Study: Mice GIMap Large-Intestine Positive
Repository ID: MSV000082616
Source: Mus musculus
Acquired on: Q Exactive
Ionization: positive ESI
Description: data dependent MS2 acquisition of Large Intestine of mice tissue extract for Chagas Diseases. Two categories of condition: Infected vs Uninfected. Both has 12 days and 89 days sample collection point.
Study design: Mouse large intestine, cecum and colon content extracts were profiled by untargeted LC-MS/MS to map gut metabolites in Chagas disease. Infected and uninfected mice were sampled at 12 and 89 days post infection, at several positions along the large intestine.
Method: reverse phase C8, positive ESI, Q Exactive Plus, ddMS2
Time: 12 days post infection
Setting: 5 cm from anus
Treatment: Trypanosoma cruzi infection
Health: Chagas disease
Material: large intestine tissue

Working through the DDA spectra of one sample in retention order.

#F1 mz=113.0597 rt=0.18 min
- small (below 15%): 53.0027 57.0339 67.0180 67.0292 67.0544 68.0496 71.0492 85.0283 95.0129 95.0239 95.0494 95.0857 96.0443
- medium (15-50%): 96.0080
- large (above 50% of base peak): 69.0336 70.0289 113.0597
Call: Ion formula C6H9O2+; adduct and structure open. Class: Carboxylic acids and derivatives. Confidence 0.99.
Structure candidates for C6H10O3 [M+H-H2O]+, most likely first: (Hydroxyethyl)methacrylate, C=C(C)C(=O)OCCO (0.30); not listed (0.70)
Peak formulas, by exact mass: 113.0597 precursor; 95.0494 C6H7O+ loss of H2O; 71.0492 C4H7O+ loss of C2H2O; 69.0336 C4H5O+ loss of C2H4O; 67.0544 C5H7+ loss of CH2O2; 57.0339 C3H5O+ loss of C3H4O; 53.0027 C3HO+ loss of C3H8O

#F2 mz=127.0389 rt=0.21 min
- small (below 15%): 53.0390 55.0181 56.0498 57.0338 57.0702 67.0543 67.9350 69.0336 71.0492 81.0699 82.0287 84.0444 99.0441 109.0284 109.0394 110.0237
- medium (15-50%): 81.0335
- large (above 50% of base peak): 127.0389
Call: Ion formula C6H7O3+; adduct and structure open. Confidence 1.00.
Peak formulas, by exact mass: 127.0389 precursor; 109.0284 C6H5O2+ loss of H2O; 99.0441 C5H7O2+ loss of CO; 81.0335 C5H5O+ loss of CH2O2; 71.0492 C4H7O+ loss of C2O2; 69.0336 C4H5O+ loss of C2H2O2; 57.0338 C3H5O+ loss of C3H2O2; 55.0181 C3H3O+ loss of C3H4O2; 53.0390 C4H5+ loss of C2H2O3

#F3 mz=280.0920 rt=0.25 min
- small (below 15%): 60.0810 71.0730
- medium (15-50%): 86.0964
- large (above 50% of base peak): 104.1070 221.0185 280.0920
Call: Neutral formula C8H20NO6P ([M+Na]+); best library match Glycero-3-phosphocholine, SMILES C[N+](C)(C)CCOP(=O)([O-])OCC(O)CO. Class: Lipids and lipid-like molecules / Glycerophospholipids.
Peak formulas, by exact mass: 280.0920 precursor; 221.0185 C5H11NaO6P+ (piece *CCOP(=O)([O-])OCC(O)CO); 104.1070 C5H14NO+ choline; 86.0964 C5H12N+ loss of C3H8NaO6P; 60.0810 C3H10N+ protonated trimethylamine

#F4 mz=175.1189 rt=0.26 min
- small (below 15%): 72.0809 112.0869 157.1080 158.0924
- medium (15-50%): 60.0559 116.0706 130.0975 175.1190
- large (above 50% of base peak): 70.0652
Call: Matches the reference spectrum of Arginine. Formula C6H14N4O2, ion [M+H]+, structure N=C(N)NCCCC(N)C(=O)O. Belongs to Carboxylic acids and derivatives.
Peak formulas, by exact mass: 175.1190 precursor; 158.0924 C6H12N3O2+ loss of NH3; 130.0975 C5H12N3O+ loss of CH3NO; 116.0706 C5H10NO2+ (piece *CCCC(N)C(=O)O); 112.0869 C5H10N3+ loss of CH5NO2; 72.0809 C4H10N+ loss of C2H5N3O2; 70.0652 C4H8N+ loss of C2H7N3O2

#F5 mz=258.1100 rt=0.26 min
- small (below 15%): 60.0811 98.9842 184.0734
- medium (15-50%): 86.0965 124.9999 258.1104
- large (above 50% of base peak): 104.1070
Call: No confident match or formula.

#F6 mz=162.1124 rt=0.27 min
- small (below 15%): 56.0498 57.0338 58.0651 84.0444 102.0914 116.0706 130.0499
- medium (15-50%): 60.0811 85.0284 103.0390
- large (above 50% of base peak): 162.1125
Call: Ion formula C7H16NO3+; adduct and structure open. Class: Organonitrogen compounds. Confidence 1.00.
Peak formulas, by exact mass: 162.1125 precursor; 116.0706 C5H10NO2+ loss of C2H6O; 103.0390 C4H7O3+ loss of C3H9N; 102.0914 C5H12NO+ loss of C2H4O2; 85.0284 C4H5O2+ loss of C3H11NO; 84.0444 C4H6NO+ loss of C3H10O2; 60.0811 C3H10N+ loss of C4H6O3; 57.0338 C3H5O+ loss of C4H11NO2

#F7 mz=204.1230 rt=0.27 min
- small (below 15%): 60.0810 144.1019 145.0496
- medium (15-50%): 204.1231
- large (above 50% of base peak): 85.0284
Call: Ion formula C9H18NO4+; adduct and structure open. Class: Carboxylic acids and derivatives. Confidence 1.00.
Peak formulas, by exact mass: 204.1231 precursor; 145.0496 C6H9O4+ loss of C3H9N; 85.0284 C4H5O2+ loss of C5H13NO2; 60.0810 C3H10N+ loss of C6H8O4

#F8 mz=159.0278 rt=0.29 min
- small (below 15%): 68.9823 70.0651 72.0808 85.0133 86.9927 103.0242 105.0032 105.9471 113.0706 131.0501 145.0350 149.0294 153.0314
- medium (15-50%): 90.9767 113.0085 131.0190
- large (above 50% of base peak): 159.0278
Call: Unknown.

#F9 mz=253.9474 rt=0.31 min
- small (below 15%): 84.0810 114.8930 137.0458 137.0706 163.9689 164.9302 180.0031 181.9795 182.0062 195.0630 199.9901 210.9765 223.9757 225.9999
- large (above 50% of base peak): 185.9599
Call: No confident match or formula.

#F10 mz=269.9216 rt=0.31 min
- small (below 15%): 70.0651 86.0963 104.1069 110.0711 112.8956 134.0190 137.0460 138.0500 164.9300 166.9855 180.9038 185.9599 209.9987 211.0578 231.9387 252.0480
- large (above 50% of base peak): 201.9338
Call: Unassigned.

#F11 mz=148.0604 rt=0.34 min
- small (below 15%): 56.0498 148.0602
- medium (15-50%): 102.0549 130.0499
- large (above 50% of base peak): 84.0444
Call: [M+H]+ of glutamic acid (C5H9NO4); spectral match. NC(CCC(=O)O)C(=O)O A positional isomer or stereoisomer could give the same spectrum. Compound class: Organic acids and derivatives / Carboxylic acids and derivatives.
Peak formulas, by exact mass: 148.0602 precursor; 130.0499 C5H8NO3+ loss of H2O; 102.0549 C4H8NO2+ loss of CH2O2; 84.0444 C4H6NO+ loss of CH2O2 + H2O; 56.0498 C3H6N+ loss of C2H4O4

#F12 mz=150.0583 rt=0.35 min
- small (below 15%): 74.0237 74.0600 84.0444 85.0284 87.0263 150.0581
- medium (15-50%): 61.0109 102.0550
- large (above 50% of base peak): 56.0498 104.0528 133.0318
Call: [M+H]+, C5H11NO2S, CSCCC(N)C(=O)O, Methionine [level 2]. (Organic acids and derivatives / Carboxylic acids and derivatives).
Peak formulas, by exact mass: 150.0581 precursor; 133.0318 C5H9O2S+ loss of NH3; 104.0528 C4H10NS+ loss of CH2O2; 102.0550 C4H8NO2+ loss of CH4S; 87.0263 C4H7S+ loss of CH5NO2; 85.0284 C4H5O2+ loss of CH7NS; 84.0444 C4H6NO+ loss of CH6OS; 74.0600 C3H8NO+ loss of C2H4OS; 74.0237 C2H4NO2+ loss of C3H8S; 61.0109 C2H5S+ loss of C3H7NO2; 56.0498 C3H6N+ loss of C2H6O2S

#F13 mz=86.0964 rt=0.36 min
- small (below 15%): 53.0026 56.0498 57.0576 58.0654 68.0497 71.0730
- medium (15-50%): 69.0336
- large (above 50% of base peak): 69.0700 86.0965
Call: Ion formula C5H12N+; adduct and structure open. Confidence 1.00.
Peak formulas, by exact mass: 86.0965 precursor; 69.0700 C5H9+ loss of NH3; 58.0654 C3H8N+ loss of C2H4; 56.0498 C3H6N+ loss of C2H6

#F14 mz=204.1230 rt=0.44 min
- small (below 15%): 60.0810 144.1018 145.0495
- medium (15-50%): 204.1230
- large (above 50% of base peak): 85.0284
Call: Ion formula C9H18NO4+; adduct and structure open. Class: Carboxylic acids and derivatives. Confidence 1.00.
Peak formulas, by exact mass: 204.1230 precursor; 145.0495 C6H9O4+ loss of C3H9N; 85.0284 C4H5O2+ loss of C5H13NO2; 60.0810 C3H10N+ loss of C6H8O4

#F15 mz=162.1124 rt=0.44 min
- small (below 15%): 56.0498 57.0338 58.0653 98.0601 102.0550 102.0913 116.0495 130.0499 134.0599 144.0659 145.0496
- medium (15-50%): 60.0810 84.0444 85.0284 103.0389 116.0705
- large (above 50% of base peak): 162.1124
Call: Ion formula C7H16NO3+; adduct and structure open. Class: Organonitrogen compounds. Confidence 1.00.
Peak formulas, by exact mass: 162.1124 precursor; 116.0705 C5H10NO2+ loss of C2H6O; 103.0389 C4H7O3+ loss of C3H9N; 102.0913 C5H12NO+ loss of C2H4O2; 85.0284 C4H5O2+ loss of C3H11NO; 84.0444 C4H6NO+ loss of C3H10O2; 60.0810 C3H10N+ loss of C4H6O3; 57.0338 C3H5O+ loss of C4H11NO2; 56.0498 C3H6N+ loss of C4H10O3

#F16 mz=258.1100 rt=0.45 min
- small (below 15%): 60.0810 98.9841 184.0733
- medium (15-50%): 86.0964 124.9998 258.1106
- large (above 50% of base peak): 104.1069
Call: No annotation.

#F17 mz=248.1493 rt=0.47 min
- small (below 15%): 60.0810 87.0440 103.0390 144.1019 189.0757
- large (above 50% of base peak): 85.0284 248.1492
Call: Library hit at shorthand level: CAR 4:0;O | C11H21NO5 | [M+H]+. The places of the oxygens and of any double bond are not determined. Class: acylcarnitine.
Peak formulas, by exact mass: 248.1492 precursor; 189.0757 C8H13O5+ loss of C3H9N; 144.1019 C7H14NO2+ loss of C4H8O3; 103.0390 C4H7O3+ loss of C7H15NO2; 85.0284 C4H5O2+ loss of C7H17NO3; 60.0810 C3H10N+ loss of C8H12O5

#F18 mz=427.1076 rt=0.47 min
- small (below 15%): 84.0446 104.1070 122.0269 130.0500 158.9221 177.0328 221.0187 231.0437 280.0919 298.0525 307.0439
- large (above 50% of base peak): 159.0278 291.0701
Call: No annotation.

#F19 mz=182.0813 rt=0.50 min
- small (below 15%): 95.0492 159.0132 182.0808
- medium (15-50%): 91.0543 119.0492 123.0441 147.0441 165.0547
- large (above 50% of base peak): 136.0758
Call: Ion formula C9H12NO3+; adduct and structure open. Class: Carboxylic acids and derivatives. Confidence 1.00.
Peak formulas, by exact mass: 182.0808 precursor; 165.0547 C9H9O3+ loss of NH3; 147.0441 C9H7O2+ loss of H2O + NH3; 136.0758 C8H10NO+ loss of CH2O2; 123.0441 C7H7O2+ loss of C2H5NO; 119.0492 C8H7O+ loss of CH5NO2; 95.0492 C6H7O+ loss of C3H5NO2; 91.0543 C7H7+ loss of C2H5NO3

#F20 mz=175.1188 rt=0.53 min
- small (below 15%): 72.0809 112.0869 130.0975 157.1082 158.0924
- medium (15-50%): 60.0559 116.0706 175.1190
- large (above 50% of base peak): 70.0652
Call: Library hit: Arginine; C6H14N4O2; [M+H]+; N=C(N)NCCCC(N)C(=O)O. Compound class: Organic acids and derivatives > Carboxylic acids and derivatives.
Peak formulas, by exact mass: 175.1190 precursor; 158.0924 C6H12N3O2+ loss of NH3; 130.0975 C5H12N3O+ loss of CH3NO; 116.0706 C5H10NO2+ (piece *CCCC(N)C(=O)O); 112.0869 C5H10N3+ loss of CH5NO2; 72.0809 C4H10N+ loss of C2H5N3O2; 70.0652 C4H8N+ loss of C2H7N3O2

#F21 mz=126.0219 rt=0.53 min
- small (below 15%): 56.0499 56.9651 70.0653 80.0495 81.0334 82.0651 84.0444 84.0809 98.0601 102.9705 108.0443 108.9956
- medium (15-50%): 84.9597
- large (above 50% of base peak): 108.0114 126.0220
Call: Best structure, with high confidence: Taurine, NCCS(=O)(=O)O (C2H7NO3S, [M+H]+). Class: Organic sulfonic acids and derivatives. Confidence 0.97.
Structure candidates for C2H7NO3S [M+H]+, most likely first: Taurine, NCCS(=O)(=O)O (0.97); not listed (0.03)
Peak formulas, by exact mass: 126.0220 precursor; 108.9956 C2H5O3S+ loss of NH3; 108.0114 C2H6NO2S+ loss of H2O

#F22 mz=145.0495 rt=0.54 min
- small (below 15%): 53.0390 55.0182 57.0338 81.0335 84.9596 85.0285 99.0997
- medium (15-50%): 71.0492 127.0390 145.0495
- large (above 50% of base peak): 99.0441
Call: Ion formula C6H9O4+; adduct and structure open. Confidence 1.00.
Peak formulas, by exact mass: 145.0495 precursor; 127.0390 C6H7O3+ loss of H2O; 99.0441 C5H7O2+ loss of CH2O2; 85.0285 C4H5O2+ loss of C2H4O2; 81.0335 C5H5O+ loss of CH2O2 + H2O; 71.0492 C4H7O+ loss of C2H2O3; 57.0338 C3H5O+ loss of C3H4O3; 55.0182 C3H3O+ loss of C3H6O3; 53.0390 C4H5+ loss of C2H4O4

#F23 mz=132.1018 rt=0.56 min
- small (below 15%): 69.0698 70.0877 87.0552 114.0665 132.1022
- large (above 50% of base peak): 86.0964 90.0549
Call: Likely formula C6H13NO2 ([M+H]+, ion C6H14NO2+). Class: Carboxylic acids and derivatives. Confidence 0.97.
Structure candidates for C6H13NO2 [M+H]+, most likely first: 2-(propan-2-ylamino)propanoic acid, CC(C)NC(C)C(=O)O (0.05); Leucine, CC(C)CC(N)C(=O)O (0.05); not listed (0.90)
Peak formulas, by exact mass: 132.1022 precursor; 90.0549 C3H8NO2+ loss of C3H6; 86.0964 C5H12N+ loss of CH2O2

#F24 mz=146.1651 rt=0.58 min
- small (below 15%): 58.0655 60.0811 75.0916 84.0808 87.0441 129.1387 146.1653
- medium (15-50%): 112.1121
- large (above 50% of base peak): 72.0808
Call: [M+H]+ of spermidine (C7H19N3); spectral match. NCCCCNCCCN Isomers are not excluded. Belongs to Organic nitrogen compounds > Organonitrogen compounds.
Peak formulas, by exact mass: 146.1653 precursor; 129.1387 C7H17N2+ loss of NH3; 75.0916 C3H11N2+ loss of C4H9N; 72.0808 C4H10N+ (piece *CCCCN); 58.0655 C3H8N+ loss of C4H12N2

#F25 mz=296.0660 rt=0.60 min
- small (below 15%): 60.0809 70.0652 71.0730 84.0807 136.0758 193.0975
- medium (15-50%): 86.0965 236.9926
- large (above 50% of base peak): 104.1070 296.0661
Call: Best structure, with high confidence: Glycero-3-phosphocholine, C[N+](C)(C)CCOP(=O)([O-])OCC(O)CO (C8H20NO6P, [M+K]+). Class: Glycerophospholipids. Confidence 0.95.
Structure candidates for C8H20NO6P [M+K]+, most likely first: Glycero-3-phosphocholine, C[N+](C)(C)CCOP(=O)([O-])OCC(O)CO (0.95); not listed (0.05)
Peak formulas, by exact mass: 296.0661 precursor; 236.9926 C5H11KO6P+ (piece *CCOP(=O)([O-])OCC(O)CO); 136.0758 C8H10NO+ loss of H10KO5P; 104.1070 C5H14NO+ choline; 86.0965 C5H12N+

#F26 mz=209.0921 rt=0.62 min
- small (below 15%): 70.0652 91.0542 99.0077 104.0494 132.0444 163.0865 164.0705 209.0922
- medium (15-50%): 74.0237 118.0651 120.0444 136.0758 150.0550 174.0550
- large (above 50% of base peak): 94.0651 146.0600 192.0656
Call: Kynurenine, C10H12N2O3, [M+H]+, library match (level 2). SMILES Nc1ccccc1C(=O)CC(N)C(=O)O. Compound class: Organic oxygen compounds > Organooxygen compounds.
Peak formulas, by exact mass: 209.0922 precursor; 192.0656 C10H10NO3+ loss of NH3; 174.0550 C10H8NO2+ loss of H2O + NH3; 164.0705 C9H10NO2+ loss of CH3NO; 163.0865 C9H11N2O+ loss of CH2O2; 150.0550 C8H8NO2+ loss of C2H5NO; 146.0600 C9H8NO+ loss of CH5NO2; 136.0758 C8H10NO+ (piece *CC(=O)c1ccccc1N); 132.0444 C8H6NO+ loss of C2H7NO2; 120.0444 C7H6NO+ (piece *C(=O)c1ccccc1N); 118.0651 C8H8N+ loss of C2H5NO3; 104.0494 C7H6N+ loss of C3H7NO3; 99.0077 C4H3O3+ loss of C6H10N2; 94.0651 C6H8N+ (piece *c1ccccc1N); 74.0237 C2H4NO2+ loss of C8H9NO

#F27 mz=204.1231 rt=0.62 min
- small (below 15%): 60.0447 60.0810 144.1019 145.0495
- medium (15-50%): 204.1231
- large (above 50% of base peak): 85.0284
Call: Ion formula C9H18NO4+; adduct and structure open. Class: Carboxylic acids and derivatives. Confidence 1.00.
Peak formulas, by exact mass: 204.1231 precursor; 145.0495 C6H9O4+ loss of C3H9N; 85.0284 C4H5O2+ loss of C5H13NO2; 60.0810 C3H10N+ loss of C6H8O4

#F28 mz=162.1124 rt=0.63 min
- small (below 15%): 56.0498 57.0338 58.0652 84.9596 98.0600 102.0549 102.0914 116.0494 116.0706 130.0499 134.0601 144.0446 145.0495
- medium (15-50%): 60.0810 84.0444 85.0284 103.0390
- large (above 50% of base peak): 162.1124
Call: Ion formula C7H16NO3+; adduct and structure open. Class: Organonitrogen compounds. Confidence 1.00.
Peak formulas, by exact mass: 162.1124 precursor; 116.0706 C5H10NO2+ loss of C2H6O; 103.0390 C4H7O3+ loss of C3H9N; 102.0914 C5H12NO+ loss of C2H4O2; 85.0284 C4H5O2+ loss of C3H11NO; 84.0444 C4H6NO+ loss of C3H10O2; 60.0810 C3H10N+ loss of C4H6O3; 57.0338 C3H5O+ loss of C4H11NO2; 56.0498 C3H6N+ loss of C4H10O3

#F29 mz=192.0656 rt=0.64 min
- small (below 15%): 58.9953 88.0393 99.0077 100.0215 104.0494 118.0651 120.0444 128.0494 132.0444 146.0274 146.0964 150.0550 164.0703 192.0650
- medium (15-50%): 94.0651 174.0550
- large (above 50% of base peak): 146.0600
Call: Ion formula C10H10NO3+; adduct and structure open. May be an in-source fragment. Confidence 1.00.
Peak formulas, by exact mass: 192.0650 precursor; 174.0550 C10H8NO2+ loss of H2O; 150.0550 C8H8NO2+ loss of C2H2O; 146.0600 C9H8NO+ loss of CH2O2; 132.0444 C8H6NO+ loss of C2H4O2; 118.0651 C8H8N+ loss of C2H2O3; 104.0494 C7H6N+ loss of C3H4O3; 99.0077 C4H3O3+ loss of C6H7N; 94.0651 C6H8N+ loss of C4H2O3
